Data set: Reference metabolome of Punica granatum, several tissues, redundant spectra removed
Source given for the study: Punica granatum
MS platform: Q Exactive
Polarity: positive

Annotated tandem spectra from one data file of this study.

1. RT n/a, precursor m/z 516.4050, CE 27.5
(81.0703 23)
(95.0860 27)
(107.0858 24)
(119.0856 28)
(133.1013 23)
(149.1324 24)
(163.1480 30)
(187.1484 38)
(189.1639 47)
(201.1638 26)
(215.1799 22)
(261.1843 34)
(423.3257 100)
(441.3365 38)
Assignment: Composition C32H54NO4+; not identified further.
Assigned peaks: 81.0703: C6H9+; 95.0860: C7H11+; 107.0858: C8H11+; 119.0856: C9H11+; 133.1013: C10H13+; 149.1324: C11H17+; 163.1480: C12H19+; 187.1484: C14H19+; 189.1639: C14H21+; 201.1638: C15H21+; 215.1799: C16H23+; 423.3257: C29H43O2+ (loss of C3H11NO2); 441.3365: C29H45O3+ (loss of C3H9NO)

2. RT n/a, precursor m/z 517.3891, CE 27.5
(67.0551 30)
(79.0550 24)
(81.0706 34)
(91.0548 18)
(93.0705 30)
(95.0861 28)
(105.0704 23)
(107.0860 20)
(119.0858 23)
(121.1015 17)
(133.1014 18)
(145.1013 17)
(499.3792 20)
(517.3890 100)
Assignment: Composition C32H53O5+; not identified further.
Assigned peaks: 67.0551: C5H7+; 79.0550: C6H7+; 81.0706: C6H9+; 91.0548: C7H7+; 93.0705: C7H9+; 95.0861: C7H11+; 105.0704: C8H9+; 107.0860: C8H11+; 119.0858: C9H11+; 121.1015: C9H13+; 133.1014: C10H13+; 145.1013: C11H13+; 499.3792: C32H51O4+ (loss of H2O); 517.3890: precursor

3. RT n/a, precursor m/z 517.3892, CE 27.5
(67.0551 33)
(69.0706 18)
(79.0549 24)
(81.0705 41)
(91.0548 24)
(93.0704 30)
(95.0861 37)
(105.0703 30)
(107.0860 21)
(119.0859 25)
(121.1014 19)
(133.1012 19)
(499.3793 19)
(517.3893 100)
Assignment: Composition C32H53O5+; not identified further.
Assigned peaks: 67.0551: C5H7+; 69.0706: C5H9+; 79.0549: C6H7+; 81.0705: C6H9+; 91.0548: C7H7+; 93.0704: C7H9+; 95.0861: C7H11+; 105.0703: C8H9+; 107.0860: C8H11+; 119.0859: C9H11+; 121.1014: C9H13+; 133.1012: C10H13+; 499.3793: C32H51O4+ (loss of H2O); 517.3893: precursor

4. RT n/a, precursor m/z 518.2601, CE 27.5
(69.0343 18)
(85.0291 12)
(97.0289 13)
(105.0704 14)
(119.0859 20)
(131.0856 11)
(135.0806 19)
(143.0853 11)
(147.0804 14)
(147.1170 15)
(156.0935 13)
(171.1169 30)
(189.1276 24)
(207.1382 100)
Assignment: C24H40NO11+; most likely C24H36O11 as [M+NH4]+. No structure assigned.
Assigned peaks: 69.0343: C4H5O+; 85.0291: C4H5O2+; 97.0289: C5H5O2+; 105.0704: C8H9+; 119.0859: C9H11+; 131.0856: C10H11+; 135.0806: C9H11O+; 143.0853: C11H11+; 147.0804: C10H11O+; 147.1170: C11H15+; 156.0935: C12H12+•; 171.1169: C13H15+; 189.1276: C13H17O+; 207.1382: C13H19O2+

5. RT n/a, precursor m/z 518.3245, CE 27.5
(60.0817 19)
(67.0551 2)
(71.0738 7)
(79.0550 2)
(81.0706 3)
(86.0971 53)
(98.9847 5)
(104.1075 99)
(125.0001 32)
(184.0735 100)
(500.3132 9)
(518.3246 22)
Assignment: lysophosphatidylcholine; LPC 18:3; C26H48NO7P; [M+H]+. The chain is known only by its carbons and double bonds.
Assigned peaks: 60.0817: C3H10N+; 86.0971: C5H12N+; 98.9847: H4O4P+; 104.1075: C5H14NO+; 125.0001: C2H6O4P+; 184.0735: C5H15NO4P+; 500.3132: C26H47NO6P+ (loss of H2O); 518.3246: precursor

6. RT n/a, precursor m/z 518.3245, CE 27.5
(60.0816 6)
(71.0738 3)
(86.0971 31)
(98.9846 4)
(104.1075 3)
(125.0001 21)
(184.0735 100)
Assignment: lysophosphatidylcholine; LPC 18:3; C26H48NO7P; [M+H]+. The chain is known only by its carbons and double bonds.
Assigned peaks: 60.0816: C3H10N+; 86.0971: C5H12N+; 125.0001: C2H6O4P+; 184.0735: C5H15NO4P+

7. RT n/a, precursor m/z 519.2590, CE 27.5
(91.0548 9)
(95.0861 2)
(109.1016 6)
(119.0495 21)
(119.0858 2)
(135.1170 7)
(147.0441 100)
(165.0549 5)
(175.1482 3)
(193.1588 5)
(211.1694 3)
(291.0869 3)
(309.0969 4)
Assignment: C28H39O9+; most likely C28H38O9 as [M+H]+. No structure assigned.
Assigned peaks: 91.0548: C7H7+; 109.1016: C8H13+; 119.0495: C8H7O+; 135.1170: C10H15+; 147.0441: C9H7O2+; 165.0549: C9H9O3+; 193.1588: C13H21O+; 309.0969: C15H17O7+

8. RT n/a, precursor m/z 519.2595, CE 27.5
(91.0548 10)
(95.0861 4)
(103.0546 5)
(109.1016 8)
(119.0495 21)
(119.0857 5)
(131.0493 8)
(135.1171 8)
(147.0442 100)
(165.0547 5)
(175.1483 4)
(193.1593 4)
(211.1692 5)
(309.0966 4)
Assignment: C28H39O9+; most likely C28H38O9 as [M+H]+. No structure assigned.
Assigned peaks: 91.0548: C7H7+; 103.0546: C8H7+; 109.1016: C8H13+; 119.0495: C8H7O+; 119.0857: C9H11+; 131.0493: C9H7O+; 135.1171: C10H15+; 147.0442: C9H7O2+; 165.0547: C9H9O3+; 193.1593: C13H21O+; 211.1692: C13H23O2+; 309.0966: C15H17O7+

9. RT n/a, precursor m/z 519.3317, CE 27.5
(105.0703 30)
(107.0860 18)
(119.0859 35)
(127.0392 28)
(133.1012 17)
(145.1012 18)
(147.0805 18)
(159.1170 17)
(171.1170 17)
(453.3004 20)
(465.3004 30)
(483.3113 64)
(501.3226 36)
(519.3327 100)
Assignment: C30H47O7+; most likely C30H46O7 as [M+H]+. No structure assigned.
Assigned peaks: 105.0703: C8H9+; 107.0860: C8H11+; 119.0859: C9H11+; 127.0392: C6H7O3+; 133.1012: C10H13+; 145.1012: C11H13+; 147.0805: C10H11O+; 159.1170: C12H15+; 171.1170: C13H15+; 453.3004: C29H41O4+ (loss of CH6O3); 465.3004: C30H41O4+ (loss of 3 H2O); 483.3113: C30H43O5+ (loss of 2 H2O); 501.3226: C30H45O6+ (loss of H2O); 519.3327: precursor

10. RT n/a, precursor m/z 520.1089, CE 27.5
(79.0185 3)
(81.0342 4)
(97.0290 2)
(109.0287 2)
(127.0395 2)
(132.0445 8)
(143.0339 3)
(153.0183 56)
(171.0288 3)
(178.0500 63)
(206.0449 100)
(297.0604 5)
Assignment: Composition C23H22NO13+; not identified further.
Assigned peaks: 81.0342: C5H5O+; 132.0445: C8H6NO+; 153.0183: C7H5O4+; 178.0500: C9H8NO3+; 206.0449: C10H8NO4+; 297.0604: C13H13O8+

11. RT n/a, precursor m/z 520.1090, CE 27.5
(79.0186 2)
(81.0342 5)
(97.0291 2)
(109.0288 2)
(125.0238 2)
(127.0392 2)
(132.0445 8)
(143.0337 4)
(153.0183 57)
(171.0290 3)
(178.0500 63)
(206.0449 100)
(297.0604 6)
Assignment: Composition C23H22NO13+; not identified further.
Assigned peaks: 81.0342: C5H5O+; 132.0445: C8H6NO+; 153.0183: C7H5O4+; 178.0500: C9H8NO3+; 206.0449: C10H8NO4+; 297.0604: C13H13O8+

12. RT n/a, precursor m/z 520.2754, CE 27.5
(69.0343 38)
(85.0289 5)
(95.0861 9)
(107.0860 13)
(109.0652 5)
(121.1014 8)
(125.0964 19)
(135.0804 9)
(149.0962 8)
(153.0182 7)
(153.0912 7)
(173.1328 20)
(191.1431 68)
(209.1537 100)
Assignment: C24H42NO11+; most likely C24H38O11 as [M+NH4]+. No structure assigned.
Assigned peaks: 69.0343: C4H5O+; 85.0289: C4H5O2+; 95.0861: C7H11+; 107.0860: C8H11+; 109.0652: C7H9O+; 121.1014: C9H13+; 125.0964: C8H13O+; 135.0804: C9H11O+; 149.0962: C10H13O+; 153.0182: C7H5O4+; 153.0912: C9H13O2+; 173.1328: C13H17+; 191.1431: C13H19O+; 209.1537: C13H21O2+
Candidates for C24H38O11 [M+NH4]+, with the chance of each: CC1=C(C=CC(C)OC2OC(COC3OCC(O)C(O)C3O)C(O)C(O)C2O)C(C)(C)CC(=O)C1 (0.09); CC(=O)C=CC1=C(C)CC(OC2OC(COC3OCC(O)(CO)C3O)C(O)C(O)C2O)CC1(C)C (0.03); other (0.88)

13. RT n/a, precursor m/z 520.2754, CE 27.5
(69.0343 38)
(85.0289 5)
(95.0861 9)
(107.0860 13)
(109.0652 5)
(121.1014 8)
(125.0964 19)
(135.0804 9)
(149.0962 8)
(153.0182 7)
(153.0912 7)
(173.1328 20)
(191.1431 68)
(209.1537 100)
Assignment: C24H42NO11+; most likely C24H38O11 as [M+NH4]+. No structure assigned.
Assigned peaks: 69.0343: C4H5O+; 85.0289: C4H5O2+; 95.0861: C7H11+; 107.0860: C8H11+; 109.0652: C7H9O+; 121.1014: C9H13+; 125.0964: C8H13O+; 135.0804: C9H11O+; 149.0962: C10H13O+; 153.0182: C7H5O4+; 153.0912: C9H13O2+; 173.1328: C13H17+; 191.1431: C13H19O+; 209.1537: C13H21O2+
Candidates for C24H38O11 [M+NH4]+, with the chance of each: CC1=C(C=CC(C)OC2OC(COC3OCC(O)C(O)C3O)C(O)C(O)C2O)C(C)(C)CC(=O)C1 (0.09); CC(=O)C=CC1=C(C)CC(OC2OC(COC3OCC(O)(CO)C3O)C(O)C(O)C2O)CC1(C)C (0.03); other (0.88)

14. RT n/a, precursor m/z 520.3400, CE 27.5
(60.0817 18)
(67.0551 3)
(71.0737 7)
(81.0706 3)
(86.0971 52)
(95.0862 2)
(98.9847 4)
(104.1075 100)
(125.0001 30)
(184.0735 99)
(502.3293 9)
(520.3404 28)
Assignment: Lipid: LPC 18:2 (C26H50NO7P, [M+H]+).
Assigned peaks: 60.0817: C3H10N+; 86.0971: C5H12N+; 104.1075: C5H14NO+; 125.0001: C2H6O4P+; 184.0735: C5H15NO4P+; 502.3293: C26H49NO6P+ (loss of H2O); 520.3404: precursor

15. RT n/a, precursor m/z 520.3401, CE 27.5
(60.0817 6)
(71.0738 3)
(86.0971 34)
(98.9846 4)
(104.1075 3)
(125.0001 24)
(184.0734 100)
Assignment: [M+H]+ of LPC 18:2, C26H50NO7P (rule-based lipid annotation).
Assigned peaks: 60.0817: C3H10N+; 86.0971: C5H12N+; 125.0001: C2H6O4P+; 184.0734: C5H15NO4P+

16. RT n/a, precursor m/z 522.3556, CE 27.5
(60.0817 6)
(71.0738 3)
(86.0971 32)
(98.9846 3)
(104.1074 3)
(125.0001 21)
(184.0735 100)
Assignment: Lipid: LPC 18:1 (C26H52NO7P, [M+H]+). Double-bond position and branching are not determined.
Assigned peaks: 60.0817: C3H10N+; 86.0971: C5H12N+; 125.0001: C2H6O4P+; 184.0735: C5H15NO4P+

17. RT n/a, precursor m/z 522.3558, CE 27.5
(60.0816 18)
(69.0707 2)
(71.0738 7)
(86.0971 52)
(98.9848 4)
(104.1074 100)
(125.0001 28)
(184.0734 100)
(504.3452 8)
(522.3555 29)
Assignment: lysophosphatidylcholine; LPC 18:1; C26H52NO7P; [M+H]+. Double-bond position and branching are not determined.
Assigned peaks: 60.0816: C3H10N+; 86.0971: C5H12N+; 98.9848: H4O4P+; 104.1074: C5H14NO+; 125.0001: C2H6O4P+; 184.0734: C5H15NO4P+; 504.3452: C26H51NO6P+ (loss of H2O); 522.3555: precursor

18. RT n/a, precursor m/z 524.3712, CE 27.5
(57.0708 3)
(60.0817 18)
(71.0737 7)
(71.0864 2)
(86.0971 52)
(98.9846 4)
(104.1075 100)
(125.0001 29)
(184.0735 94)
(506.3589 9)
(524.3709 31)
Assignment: Fragments are those of a lysophosphatidylcholine. Mass fits LPC 18:0, C26H54NO7P, as [M+H]+.
Assigned peaks: 60.0817: C3H10N+; 86.0971: C5H12N+; 98.9846: H4O4P+; 104.1075: C5H14NO+; 125.0001: C2H6O4P+; 184.0735: C5H15NO4P+; 524.3709: precursor

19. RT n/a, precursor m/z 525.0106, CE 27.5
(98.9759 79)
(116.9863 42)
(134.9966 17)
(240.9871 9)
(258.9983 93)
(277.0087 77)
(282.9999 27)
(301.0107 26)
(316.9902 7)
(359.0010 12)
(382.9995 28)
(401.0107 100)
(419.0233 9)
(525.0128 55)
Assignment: Formula C17H7ClF2N8O8 ([M+H]+), rings plus double bonds: 17. No structure assigned.
Assigned peaks: 116.9863: C3FNO3+•; 382.9995: C14H6ClF2N4O5+; 419.0233: C15H6ClF2N8O3+; 525.0128: precursor

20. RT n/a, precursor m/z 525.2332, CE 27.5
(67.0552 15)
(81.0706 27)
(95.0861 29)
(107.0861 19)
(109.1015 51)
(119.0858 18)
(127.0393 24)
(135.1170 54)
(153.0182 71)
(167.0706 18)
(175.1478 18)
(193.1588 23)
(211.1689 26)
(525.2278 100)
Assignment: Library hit: CC1=CC(=O)CC(C)(C)C1CCC(C)OC1OC(COC(=O)c2cc(O)c(O)c(O)c2)C(O)C(O)C1O; C26H36O11; [M+H]+. Isomers are not excluded.
Assigned peaks: 67.0552: C5H7+; 81.0706: C6H9+; 95.0861: C7H11+; 107.0861: C8H11+; 109.1015: C8H13+; 119.0858: C9H11+; 127.0393: C6H7O3+; 135.1170: C10H15+; 153.0182: C7H5O4+; 175.1478: C13H19+; 193.1588: C13H21O+; 525.2278: precursor

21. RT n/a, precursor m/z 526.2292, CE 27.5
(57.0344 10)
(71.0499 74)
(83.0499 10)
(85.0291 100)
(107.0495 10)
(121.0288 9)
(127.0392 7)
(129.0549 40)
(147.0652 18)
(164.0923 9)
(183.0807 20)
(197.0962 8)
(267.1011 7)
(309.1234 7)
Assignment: C25H36NO11+; most likely C25H32O11 as [M+NH4]+. No structure assigned.
Assigned peaks: 57.0344: C3H5O+; 71.0499: C4H7O+; 83.0499: C5H7O+; 85.0291: C4H5O2+; 107.0495: C7H7O+; 121.0288: C7H5O2+; 127.0392: C6H7O3+; 129.0549: C6H9O3+; 147.0652: C6H11O4+; 164.0923: C6H14NO4+; 183.0807: C13H11O+; 197.0962: C14H13O+; 267.1011: C17H15O3+

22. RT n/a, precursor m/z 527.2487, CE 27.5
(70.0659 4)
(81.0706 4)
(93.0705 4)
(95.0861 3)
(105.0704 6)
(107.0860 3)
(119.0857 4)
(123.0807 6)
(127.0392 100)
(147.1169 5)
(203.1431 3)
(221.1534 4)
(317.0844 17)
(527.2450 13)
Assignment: Composition C26H39O11+; not identified further.
Assigned peaks: 105.0704: C8H9+; 119.0857: C9H11+; 123.0807: C8H11O+; 127.0392: C6H7O3+; 147.1169: C11H15+; 221.1534: C14H21O2+; 527.2450: precursor

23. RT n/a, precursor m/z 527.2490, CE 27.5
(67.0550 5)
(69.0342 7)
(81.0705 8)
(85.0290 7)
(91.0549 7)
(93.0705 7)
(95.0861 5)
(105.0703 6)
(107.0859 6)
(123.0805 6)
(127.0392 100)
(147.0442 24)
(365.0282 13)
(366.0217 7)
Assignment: Composition C26H39O11+; not identified further.
Assigned peaks: 67.0550: C5H7+; 69.0342: C4H5O+; 81.0705: C6H9+; 85.0290: C4H5O2+; 91.0549: C7H7+; 93.0705: C7H9+; 95.0861: C7H11+; 105.0703: C8H9+; 107.0859: C8H11+; 123.0805: C8H11O+; 127.0392: C6H7O3+; 147.0442: C9H7O2+

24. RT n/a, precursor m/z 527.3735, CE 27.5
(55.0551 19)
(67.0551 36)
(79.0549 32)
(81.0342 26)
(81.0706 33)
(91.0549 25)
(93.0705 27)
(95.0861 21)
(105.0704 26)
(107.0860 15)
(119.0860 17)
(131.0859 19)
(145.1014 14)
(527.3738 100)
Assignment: Composition C33H51O5+; not identified further.
Assigned peaks: 55.0551: C4H7+; 67.0551: C5H7+; 79.0549: C6H7+; 81.0342: C5H5O+; 81.0706: C6H9+; 91.0549: C7H7+; 93.0705: C7H9+; 95.0861: C7H11+; 105.0704: C8H9+; 107.0860: C8H11+; 119.0860: C9H11+; 131.0859: C10H11+; 145.1014: C11H13+; 527.3738: precursor

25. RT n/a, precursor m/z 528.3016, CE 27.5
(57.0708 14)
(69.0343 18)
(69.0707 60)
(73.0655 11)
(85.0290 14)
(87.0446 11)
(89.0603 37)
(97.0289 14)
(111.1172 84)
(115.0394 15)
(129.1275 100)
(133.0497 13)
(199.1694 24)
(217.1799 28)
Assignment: C23H46NO12+; most likely C23H42O12 as [M+NH4]+. No structure assigned.
Assigned peaks: 57.0708: C4H9+; 69.0343: C4H5O+; 69.0707: C5H9+; 73.0655: C4H9O+; 85.0290: C4H5O2+; 87.0446: C4H7O2+; 89.0603: C4H9O2+; 97.0289: C5H5O2+; 111.1172: C8H15+; 115.0394: C5H7O3+; 129.1275: C8H17O+; 133.0497: C5H9O4+; 199.1694: C12H23O2+; 217.1799: C12H25O3+

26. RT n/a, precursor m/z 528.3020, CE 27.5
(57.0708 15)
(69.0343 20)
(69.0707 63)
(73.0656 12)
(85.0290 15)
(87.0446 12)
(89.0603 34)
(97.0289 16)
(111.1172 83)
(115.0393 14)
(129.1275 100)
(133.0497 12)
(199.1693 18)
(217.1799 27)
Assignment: C23H46NO12+; most likely C23H42O12 as [M+NH4]+. No structure assigned.
Assigned peaks: 57.0708: C4H9+; 69.0343: C4H5O+; 69.0707: C5H9+; 73.0656: C4H9O+; 85.0290: C4H5O2+; 87.0446: C4H7O2+; 89.0603: C4H9O2+; 97.0289: C5H5O2+; 111.1172: C8H15+; 115.0393: C5H7O3+; 129.1275: C8H17O+; 133.0497: C5H9O4+; 199.1693: C12H23O2+; 217.1799: C12H25O3+

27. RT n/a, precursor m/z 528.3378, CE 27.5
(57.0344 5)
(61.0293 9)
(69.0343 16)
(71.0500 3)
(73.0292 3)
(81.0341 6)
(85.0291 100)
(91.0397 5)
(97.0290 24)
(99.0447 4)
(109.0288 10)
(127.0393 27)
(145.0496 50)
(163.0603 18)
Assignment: C24H50NO11+; most likely C24H46O11 as [M+NH4]+. No structure assigned. Likely class: Fatty Acyls.
Assigned peaks: 57.0344: C3H5O+; 61.0293: C2H5O2+; 69.0343: C4H5O+; 81.0341: C5H5O+; 85.0291: C4H5O2+; 91.0397: C3H7O3+; 97.0290: C5H5O2+; 99.0447: C5H7O2+; 109.0288: C6H5O2+; 127.0393: C6H7O3+; 145.0496: C6H9O4+; 163.0603: C6H11O5+

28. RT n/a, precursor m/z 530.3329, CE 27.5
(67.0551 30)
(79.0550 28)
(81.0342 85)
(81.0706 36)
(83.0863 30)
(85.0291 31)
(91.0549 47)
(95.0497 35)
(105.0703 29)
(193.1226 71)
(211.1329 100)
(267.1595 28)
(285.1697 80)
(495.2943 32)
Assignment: C27H48NO9+; most likely C27H44O9 as [M+NH4]+. No structure assigned.
Assigned peaks: 67.0551: C5H7+; 79.0550: C6H7+; 81.0342: C5H5O+; 81.0706: C6H9+; 83.0863: C6H11+; 85.0291: C4H5O2+; 91.0549: C7H7+; 95.0497: C6H7O+; 105.0703: C8H9+; 193.1226: C12H17O2+; 211.1329: C12H19O3+; 267.1595: C15H23O4+; 285.1697: C15H25O5+

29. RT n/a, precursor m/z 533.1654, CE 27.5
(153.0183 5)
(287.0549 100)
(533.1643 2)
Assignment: Composition C26H29O12+; not identified further.
Assigned peaks: 153.0183: C7H5O4+; 287.0549: C15H11O6+; 533.1643: precursor
Candidates for C26H28O12 [M+H]+, with the chance of each: Luteolin 7-[6''-(2-methylbutyryl)glucoside], CCC(C)C(=O)OCC1OC(Oc2cc(O)c3c(=O)cc(-c4ccc(O)c(O)c4)oc3c2)C(O)C(O)C1O (0.13); CCCCC(=O)Oc1oc2cc(OC3OC(CO)C(O)C(O)C3O)cc(O)c2c(=O)c1-c1ccc(O)cc1 (0.03); other (0.84)

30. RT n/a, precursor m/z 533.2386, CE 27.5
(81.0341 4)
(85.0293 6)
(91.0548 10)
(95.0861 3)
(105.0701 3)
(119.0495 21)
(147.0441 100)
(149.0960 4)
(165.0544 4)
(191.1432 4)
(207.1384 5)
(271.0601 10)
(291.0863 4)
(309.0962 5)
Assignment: Composition C28H37O10+; not identified further.
Assigned peaks: 85.0293: C4H5O2+; 91.0548: C7H7+; 119.0495: C8H7O+; 147.0441: C9H7O2+; 149.0960: C10H13O+; 165.0544: C9H9O3+; 207.1384: C13H19O2+; 271.0601: C15H11O5+
